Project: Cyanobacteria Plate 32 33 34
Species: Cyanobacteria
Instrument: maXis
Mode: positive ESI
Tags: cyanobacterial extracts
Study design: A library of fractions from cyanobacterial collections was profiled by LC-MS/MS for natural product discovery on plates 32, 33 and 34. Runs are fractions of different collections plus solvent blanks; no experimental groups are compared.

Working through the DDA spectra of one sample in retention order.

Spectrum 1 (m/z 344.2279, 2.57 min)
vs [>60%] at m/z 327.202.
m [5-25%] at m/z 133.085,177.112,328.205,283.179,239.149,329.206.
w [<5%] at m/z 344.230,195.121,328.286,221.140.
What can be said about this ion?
heptaethylene glycol, OCCOCCOCCOCCOCCOCCOCCO or a close isomer (C14H30O8, [M+NH4]+). Likely class: Organooxygen compounds. Confidence 0.95.
Peak assignments: 133.085: C6H13O3+; 177.112: C8H17O4+ (C6H17NO4 lost); 239.149: C10H23O6+ (C4H11NO2 lost); 327.202: C14H31O8+ (NH3 lost); 344.230: C14H34NO8+ precursor
Chance of each structure for C14H30O8 [M+NH4]+: heptaethylene glycol, OCCOCCOCCOCCOCCOCCOCCO: 0.47; something else: 0.53

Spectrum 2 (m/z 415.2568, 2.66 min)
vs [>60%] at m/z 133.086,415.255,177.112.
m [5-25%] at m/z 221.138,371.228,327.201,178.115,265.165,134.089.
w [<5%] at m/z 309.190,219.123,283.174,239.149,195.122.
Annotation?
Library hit: Nonaethylene glycol; C18H38O10; [M+H]+; C(COCCOCCO)OCCOCCOCCOCCOCCOCCO.
Peak assignments: 133.086: C6H13O3+ (piece *CCOCCOCCO); 177.112: C8H17O4+ (piece *CCOCCOCCOCCO); 195.122: C8H19O5+ (piece *OCCOCCOCCOCCO); 219.123: C10H19O5+ (C8H20O5 lost); 221.138: C10H21O5+ (piece *CCOCCOCCOCCOCCO); 239.149: C10H23O6+ (piece *OCCOCCOCCOCCOCCO); 265.165: C12H25O6+ (piece *CCOCCOCCOCCOCCOCCO); 283.174: C12H27O7+ (piece *OCCOCCOCCOCCOCCOCCO); 309.190: C14H29O7+ (piece *CCOCCOCCOCCOCCOCCOCCO); 327.201: C14H31O8+ (piece *OCCOCCOCCOCCOCCOCCOCCO); 371.228: C16H35O9+ (C2H4O lost); 415.255: C18H39O10+ precursor

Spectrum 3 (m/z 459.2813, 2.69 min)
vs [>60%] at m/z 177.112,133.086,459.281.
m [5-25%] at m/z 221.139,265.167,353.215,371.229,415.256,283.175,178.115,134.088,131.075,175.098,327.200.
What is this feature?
[M+H]+ of C20H42O11. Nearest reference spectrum decaethylene glycol, OCCOCCOCCOCCOCCOCCOCCOCCOCCOCCO; the fit is partial, so an isomer is as likely. Class: Organooxygen compounds.
Peak assignments: 133.086: C6H13O3+; 177.112: C8H17O4+; 221.139: C10H21O5+; 283.175: C12H27O7+ (C8H16O4 lost); 327.200: C14H31O8+ (C6H12O3 lost); 353.215: C16H33O8+ (C4H10O3 lost); 371.229: C16H35O9+ (C4H8O2 lost); 415.256: C18H39O10+ (C2H4O lost); 459.281: C20H43O11+ precursor

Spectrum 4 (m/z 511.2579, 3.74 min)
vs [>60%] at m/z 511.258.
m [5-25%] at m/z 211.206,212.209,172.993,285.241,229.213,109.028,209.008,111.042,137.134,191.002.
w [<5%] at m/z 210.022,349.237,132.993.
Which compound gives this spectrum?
Ion formula C23H43O10S+; adduct and structure open. Another ion of the same compound would help confirm this. Confidence 0.92.
Peak assignments: 109.028: C6H5O2+; 172.993: C2H5O9+; 191.002: C6H7O5S+; 209.008: C9H5O6+; 211.206: C14H27O+; 285.241: C17H33O3+; 349.237: C21H33O4+ (C2H10O6S lost); 511.258: C23H43O10S+ precursor

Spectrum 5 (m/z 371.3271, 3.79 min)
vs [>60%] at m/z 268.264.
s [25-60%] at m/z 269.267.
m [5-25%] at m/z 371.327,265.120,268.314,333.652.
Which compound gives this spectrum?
Ion formula C21H43N2O3+; adduct and structure open. Confidence 0.94.
Peak assignments: 268.264: C17H34NO+ (C4H9NO2 lost); 371.327: C21H43N2O3+ precursor

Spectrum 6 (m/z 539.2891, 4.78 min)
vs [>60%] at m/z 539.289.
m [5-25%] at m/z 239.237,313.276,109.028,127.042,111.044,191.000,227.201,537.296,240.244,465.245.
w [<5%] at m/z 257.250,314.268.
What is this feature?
Ion formula C25H47O10S+; adduct and structure open. Another ion of the same compound would help confirm this. Confidence 0.97.
Peak assignments: 109.028: C6H5O2+; 111.044: C6H7O2+; 191.000: C6H7O5S+; 227.201: C14H27O2+; 239.237: C16H31O+; 313.276: C19H37O3+; 539.289: C25H47O10S+ precursor

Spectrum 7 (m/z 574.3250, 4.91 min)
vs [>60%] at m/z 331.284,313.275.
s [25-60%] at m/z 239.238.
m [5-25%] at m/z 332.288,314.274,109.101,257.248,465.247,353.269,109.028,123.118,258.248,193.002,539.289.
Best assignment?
Ion C25H52NO11S+, likely [M+NH4]+ of C25H48O11S; structure open. Likely class: Glycerolipids. Confidence 0.93.
Peak assignments: 109.028: C6H5O2+; 109.101: C8H13+; 239.238: C16H31O+; 257.248: C16H33O2+; 313.275: C19H37O3+; 331.284: C19H39O4+; 539.289: C25H47O10S+ (H2O + NH3 lost)

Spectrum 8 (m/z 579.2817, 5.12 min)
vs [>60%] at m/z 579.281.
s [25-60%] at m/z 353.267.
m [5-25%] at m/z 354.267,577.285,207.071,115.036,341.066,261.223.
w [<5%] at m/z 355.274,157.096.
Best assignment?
Ion C25H48NaO11S+, likely [M+Na]+ of C25H48O11S; structure open. Likely class: Glycerolipids. Another ion of the same compound would help confirm this. Confidence 0.93.
Peak assignments: 115.036: C3H8NaO3+; 261.223: C15H33OS+; 579.281: C25H48NaO11S+ precursor

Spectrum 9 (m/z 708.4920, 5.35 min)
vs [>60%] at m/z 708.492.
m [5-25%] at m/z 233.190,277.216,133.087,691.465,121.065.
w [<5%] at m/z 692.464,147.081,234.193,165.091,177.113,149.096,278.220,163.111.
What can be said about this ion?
Ion C36H70NO12+, likely [M+NH4]+ of C36H66O12; structure open. Confidence 0.95.
Peak assignments: 121.065: C8H9O+; 133.087: C6H13O3+; 147.081: C10H11O+; 149.096: C10H13O+; 163.111: C11H15O+; 165.091: C10H13O2+; 177.113: C8H17O4+; 233.190: C16H25O+; 277.216: C18H29O2+; 691.465: C36H67O12+ (NH3 lost); 708.492: C36H70NO12+ precursor
Chance of each structure for C36H66O12 [M+NH4]+: Octoxynol-11, CC(C)(C)CC(C)(C)c1ccc(OCCOCCOCCOCCOCCOCCOCCOCCOCCOCCOCCO)cc1: 0.51; CCCCCCCCc1ccc(OCCOCCOCCOCCOCCOCCOCCOCCOCCOCCOCCO)cc1: 0.11; something else: 0.38

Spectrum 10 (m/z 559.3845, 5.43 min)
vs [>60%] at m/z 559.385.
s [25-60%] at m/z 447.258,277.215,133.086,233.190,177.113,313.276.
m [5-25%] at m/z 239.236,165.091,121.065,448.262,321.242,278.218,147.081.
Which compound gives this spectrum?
Ion C30H55O9+, likely [M+H]+ of C30H54O9; structure open. Confidence 0.95.
Peak assignments: 121.065: C8H9O+; 133.086: C6H13O3+; 147.081: C10H11O+; 165.091: C10H13O2+; 177.113: C8H17O4+; 233.190: C16H25O+; 239.236: C16H31O+; 277.215: C18H29O2+; 321.242: C20H33O3+; 447.258: C22H39O9+ (C8H16 lost); 559.385: C30H55O9+ precursor
Chance of each structure for C30H54O9 [M+H]+: Anapoe-X-114, CC(C)(C)CC(C)(C)c1ccc(OCCOCCOCCOCCOCCOCCOCCOCCO)cc1: 0.46; something else: 0.54

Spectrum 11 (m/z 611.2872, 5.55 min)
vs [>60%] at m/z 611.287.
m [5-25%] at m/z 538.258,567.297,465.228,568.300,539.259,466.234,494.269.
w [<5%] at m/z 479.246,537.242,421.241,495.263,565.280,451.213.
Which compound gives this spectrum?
Ion C35H39N4O6+, likely [M+H]+ of C35H38N4O6; structure open. Likely class: Tetrapyrroles and derivatives. Confidence 0.95.
Peak assignments: 421.241: C28H29N4+ (C7H10O6 lost); 465.228: C29H29N4O2+ (C6H10O4 lost); 466.234: C26H32N3O5+ (C9H7NO lost); 479.246: C30H31N4O2+ (C5H8O4 lost); 494.269: C33H36NO3+ (C2H3N3O3 lost); 538.258: C34H36NO5+ (CH3N3O lost); 565.280: C34H37N4O4+ (CH2O2 lost); 567.297: C34H39N4O4+ (CO2 lost); 611.287: C35H39N4O6+ precursor

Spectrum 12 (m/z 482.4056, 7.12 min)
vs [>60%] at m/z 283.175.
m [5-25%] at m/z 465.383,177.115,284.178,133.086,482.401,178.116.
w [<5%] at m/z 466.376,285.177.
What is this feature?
Ion C25H56NO7+, likely [M+NH4]+ of C25H52O7; structure open. Likely class: Organooxygen compounds. Confidence 0.97.
Peak assignments: 283.175: C12H27O7+ (C13H29N lost); 466.376: C24H52NO7+ (CH4 lost); 482.401: C25H56NO7+ precursor
Chance of each structure for C25H52O7 [M+NH4]+: CCCCCCCCCCCCCOCCOCCOCCOCCOCCOCCO: 0.30; CCCCCCCCCCCC(C)OCCOCCOCCOCCOCCOCCO (in silico): 0.06; CCCCCCC(CCCCC)COCCOCCOCCOCCOCCOCCO: 0.03; something else: 0.61
